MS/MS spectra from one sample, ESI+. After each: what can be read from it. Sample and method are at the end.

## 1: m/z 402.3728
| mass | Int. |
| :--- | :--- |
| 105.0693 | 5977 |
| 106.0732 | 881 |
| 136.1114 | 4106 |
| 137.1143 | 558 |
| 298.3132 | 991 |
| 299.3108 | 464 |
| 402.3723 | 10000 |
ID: Likely formula C27H47NO ([M+H]+, ion C27H48NO+). tR 12.3 min.
Ranked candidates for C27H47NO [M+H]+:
CCCCCCCCCCCCCCCCCC(=O)N(C)CCc1ccccc1 (in silico): 0.22
other: 0.78
Peaks:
402.3723: C27H48NO+ precursor
298.3132: C19H40NO+
136.1114: C9H14N+
105.0693: C8H9+

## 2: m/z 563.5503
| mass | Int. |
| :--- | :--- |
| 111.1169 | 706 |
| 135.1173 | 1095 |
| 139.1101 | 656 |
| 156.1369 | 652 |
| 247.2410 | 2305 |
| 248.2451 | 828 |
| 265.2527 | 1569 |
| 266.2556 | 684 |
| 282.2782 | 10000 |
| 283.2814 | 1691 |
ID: The ion is C36H71N2O2+. tR 9.9 min.
Peaks:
282.2782: C18H36NO+
265.2527: C18H33O+
247.2410: C18H31+
156.1369: C9H18NO+
139.1101: C9H15O+
135.1173: C10H15+
111.1169: C8H15+

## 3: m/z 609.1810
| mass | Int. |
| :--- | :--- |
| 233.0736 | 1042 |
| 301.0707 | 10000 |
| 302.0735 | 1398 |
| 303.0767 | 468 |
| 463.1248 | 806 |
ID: The ion is C28H33O15+. Likely class: Flavonoids. tR 4.9 min.
Ranked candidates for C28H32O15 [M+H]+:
COc1ccc(-c2oc3cc(OC4OC(CO)C(O)C(O)C4OC4OC(C)C(O)C(O)C4O)cc(O)c3c(=O)c2O)cc1: 0.11
Diosmin, COc1ccc(-c2cc(=O)c3c(O)cc(OC4OC(COC5OC(C)C(O)C(O)C5O)C(O)C(O)C4O)cc3o2)cc1O: 0.08
Cc1ccc(-c2oc3cc(O)cc(O)c3c(=O)c2OC2OC(COC3OC(C)C(O)C(O)C3O)C(O)C(O)C2O)cc1O: 0.04
other: 0.77
Peaks:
463.1248: C22H23O11+
301.0707: C16H13O6+

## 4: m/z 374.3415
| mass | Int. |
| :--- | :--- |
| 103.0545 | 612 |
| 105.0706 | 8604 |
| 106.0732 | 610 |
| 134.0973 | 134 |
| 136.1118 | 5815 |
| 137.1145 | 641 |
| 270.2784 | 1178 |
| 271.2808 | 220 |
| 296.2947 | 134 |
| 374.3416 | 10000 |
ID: Likely formula C25H43NO ([M+H]+, ion C25H44NO+). tR 11.6 min.
Ranked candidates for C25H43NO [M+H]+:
CCCCCCCCCCCCCCCC(=O)N(C)CCc1ccccc1 (in silico): 0.22
other: 0.78
Peaks:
374.3416: C25H44NO+ precursor
270.2784: C17H36NO+
136.1118: C9H14N+
105.0706: C8H9+
103.0545: C8H7+

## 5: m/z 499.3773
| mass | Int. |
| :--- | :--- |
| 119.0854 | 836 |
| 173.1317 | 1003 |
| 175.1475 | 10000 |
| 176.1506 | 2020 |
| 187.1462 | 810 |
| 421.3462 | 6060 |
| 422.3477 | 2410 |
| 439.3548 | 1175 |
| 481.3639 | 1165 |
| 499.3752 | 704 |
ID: The ion is C32H51O4+. tR 11.0 min.
Peaks:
499.3752: C32H51O4+ precursor
481.3639: C32H49O3+
439.3548: C30H47O2+
421.3462: C30H45O+
187.1462: C14H19+
175.1475: C13H19+
173.1317: C13H17+
119.0854: C9H11+

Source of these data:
Study organism: Homo sapiens
MS platform: maXis
Data set: Mattress Dust
Repository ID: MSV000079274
